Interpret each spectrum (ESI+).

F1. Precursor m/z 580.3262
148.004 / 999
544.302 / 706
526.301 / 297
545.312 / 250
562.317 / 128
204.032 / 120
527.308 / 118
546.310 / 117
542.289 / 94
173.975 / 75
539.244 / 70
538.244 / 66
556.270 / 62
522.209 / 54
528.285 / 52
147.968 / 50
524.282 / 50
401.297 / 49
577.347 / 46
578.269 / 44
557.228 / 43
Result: C29H51NNaO7S+; most likely C29H51NO7S as [M+Na]+. No structure assigned. Class: Steroids and steroid derivatives. Observed at 5.0 min.
Peak formulas, by exact mass: 562.317 C29H49NNaO6S+ loss of H2O; 204.032 C7H10NO4S+; 147.968 CH3NNaO4S+

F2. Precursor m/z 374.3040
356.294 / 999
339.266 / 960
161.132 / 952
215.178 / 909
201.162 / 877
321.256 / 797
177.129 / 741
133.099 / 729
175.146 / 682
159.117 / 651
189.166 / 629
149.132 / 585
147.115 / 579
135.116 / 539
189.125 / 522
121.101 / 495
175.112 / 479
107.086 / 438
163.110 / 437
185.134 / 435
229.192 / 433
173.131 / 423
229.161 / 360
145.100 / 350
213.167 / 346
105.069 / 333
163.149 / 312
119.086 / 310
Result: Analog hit: glycodeoxycholic acid | CC(CCC(=O)NCC(=O)O)C1CCC2C3CCC4CC(O)CCC4(C)C3CC(O)C12C | [M+H-H2O]+ | delta -58.0055 | -C2H2O2. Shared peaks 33, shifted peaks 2. That gives C24H40NO2+. The link is tentative. Observed at 5.1 min.
Peak formulas, by exact mass: 356.294 C24H38NO+ loss of H2O; 339.266 C24H35O+ loss of H2O + NH3; 321.256 C24H33+ loss of 2 H2O + NH3; 215.178 C16H23+; 201.162 C15H21+; 173.131 C13H17+; 161.132 C12H17+; 159.117 C12H15+; 149.132 C11H17+; 135.116 C10H15+; 121.101 C9H13+; 107.086 C8H11+

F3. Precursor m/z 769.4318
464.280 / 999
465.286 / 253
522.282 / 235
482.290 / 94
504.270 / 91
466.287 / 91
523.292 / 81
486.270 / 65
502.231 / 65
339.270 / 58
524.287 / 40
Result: No confident match or formula. Observed at 4.6 min.

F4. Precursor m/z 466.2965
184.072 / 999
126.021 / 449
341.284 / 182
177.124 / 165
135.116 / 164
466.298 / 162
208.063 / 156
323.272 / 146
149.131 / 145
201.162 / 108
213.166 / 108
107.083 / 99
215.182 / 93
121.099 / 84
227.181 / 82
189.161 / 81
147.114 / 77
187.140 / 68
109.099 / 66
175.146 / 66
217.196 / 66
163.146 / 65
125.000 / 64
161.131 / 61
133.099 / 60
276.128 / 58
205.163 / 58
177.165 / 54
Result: Level 4: C26H44NO4S+. Observed at 5.3 min.
Peak formulas, by exact mass: 466.298 precursor; 341.284 C24H37O+; 323.272 C24H35+; 217.196 C16H25+; 215.182 C13H27S+; 213.166 C13H25S+; 208.063 C7H14NO4S+; 184.072 C9H12O4+•; 149.131 C11H17+; 135.116 C10H15+; 126.021 C2H8NO3S+

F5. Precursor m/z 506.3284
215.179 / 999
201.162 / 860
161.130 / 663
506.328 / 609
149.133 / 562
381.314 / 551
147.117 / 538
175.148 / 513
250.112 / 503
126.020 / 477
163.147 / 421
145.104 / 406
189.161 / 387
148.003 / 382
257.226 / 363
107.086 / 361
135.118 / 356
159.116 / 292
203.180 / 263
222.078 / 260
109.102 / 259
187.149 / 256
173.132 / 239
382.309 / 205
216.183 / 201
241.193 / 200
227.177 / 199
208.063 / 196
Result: C29H48NO4S+; most likely C29H51NO6S as [M+H-2H2O]+. No structure assigned. Class: Steroids and steroid derivatives. Observed at 5.4 min.
Peak formulas, by exact mass: 506.328 precursor; 382.309 C26H40NO+; 381.314 C27H41O+; 257.226 C19H29+; 241.193 C18H25+; 222.078 C8H16NO4S+; 215.179 C16H23+; 208.063 C7H14NO4S+; 203.180 C15H23+; 201.162 C15H21+; 175.148 C13H19+; 173.132 C13H17+; 163.147 C12H19+; 159.116 C12H15+; 149.133 C11H17+; 147.117 C11H15+; 145.104 C8H17S+; 107.086 C8H11+
Possible structures for C29H51NO6S [M+H-2H2O]+ (probability): 0.48 3alpha,7alpha-dihydroxy-5beta-cholestan-26-oyl taurine, CC(CCCC(C)C1CCC2C3C(O)CC4CC(O)CCC4(C)C3CCC12C)C(=O)NCCS(=O)(=O)O; 0.52 none of these

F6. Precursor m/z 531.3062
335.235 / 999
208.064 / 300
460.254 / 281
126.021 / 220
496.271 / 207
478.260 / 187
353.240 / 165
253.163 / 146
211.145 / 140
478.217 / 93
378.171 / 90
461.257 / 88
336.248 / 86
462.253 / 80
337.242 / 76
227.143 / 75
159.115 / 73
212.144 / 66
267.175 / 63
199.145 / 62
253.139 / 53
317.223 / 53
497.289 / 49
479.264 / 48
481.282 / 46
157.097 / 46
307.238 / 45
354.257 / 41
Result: C26H47N2O7S+; most likely C26H43NO7S as [M+NH4]+. No structure assigned. Class: Steroids and steroid derivatives. Observed at 4.1 min.
Peak formulas, by exact mass: 496.271 C26H42NO6S+ loss of H2O + NH3; 478.260 C26H40NO5S+ loss of 2 H2O + NH3; 307.238 C18H31N2O2+; 267.175 C19H23O+; 253.139 C9H21N2O6+; 227.143 C16H19O+; 212.144 C15H18N+; 211.145 C11H19N2O2+; 208.064 C7H14NO4S+; 157.097 C7H13N2O2+
Possible structures for C26H43NO7S [M+NH4]+ (probability): 0.30 7-oxo-taurodeoxycholate, CC(CCC(=O)NCCS(=O)(=O)O)C1CCC2C3C(=O)CC4CC(O)CCC4(C)C3CC(O)C12C; 0.70 none of these

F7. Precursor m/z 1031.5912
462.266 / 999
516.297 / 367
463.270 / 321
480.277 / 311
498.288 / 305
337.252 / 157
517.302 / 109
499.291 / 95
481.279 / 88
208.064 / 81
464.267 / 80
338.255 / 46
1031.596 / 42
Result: The ion is C52H91N2O14S2+. Class: Steroids and steroid derivatives. Observed at 4.3 min.
Peak formulas, by exact mass: 1031.596 precursor; 208.064 C7H14NO4S+

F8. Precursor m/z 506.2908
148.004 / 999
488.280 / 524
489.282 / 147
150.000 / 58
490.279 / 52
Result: C26H45NNaO5S+; most likely C26H45NO5S as [M+Na]+. No structure assigned. Class: Steroids and steroid derivatives. Observed at 5.3 min.
Peak formulas, by exact mass: 488.280 C26H43NNaO4S+ loss of H2O; 150.000 C7H4NOS+; 148.004 C2H7NNaO3S+
Possible structures for C26H45NO5S [M+Na]+ (probability): 0.08 CC(CCC(=O)NCCS(=O)(=O)O)C1CCC2C3C(O)CC4CCCCC4(C)C3CCC12C; 0.04 CC(CCC(=O)NCCS(=O)(=O)O)C1CCC2C3CCC4CC(O)CCC4(C)C3CC(C)C12; 0.88 none of these

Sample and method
Source given for the study: animalia
Acquired on: maXis
Preparation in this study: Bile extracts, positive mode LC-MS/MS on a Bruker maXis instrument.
Material: bile
Method: positive mode LC-MS/MS, maXis
Data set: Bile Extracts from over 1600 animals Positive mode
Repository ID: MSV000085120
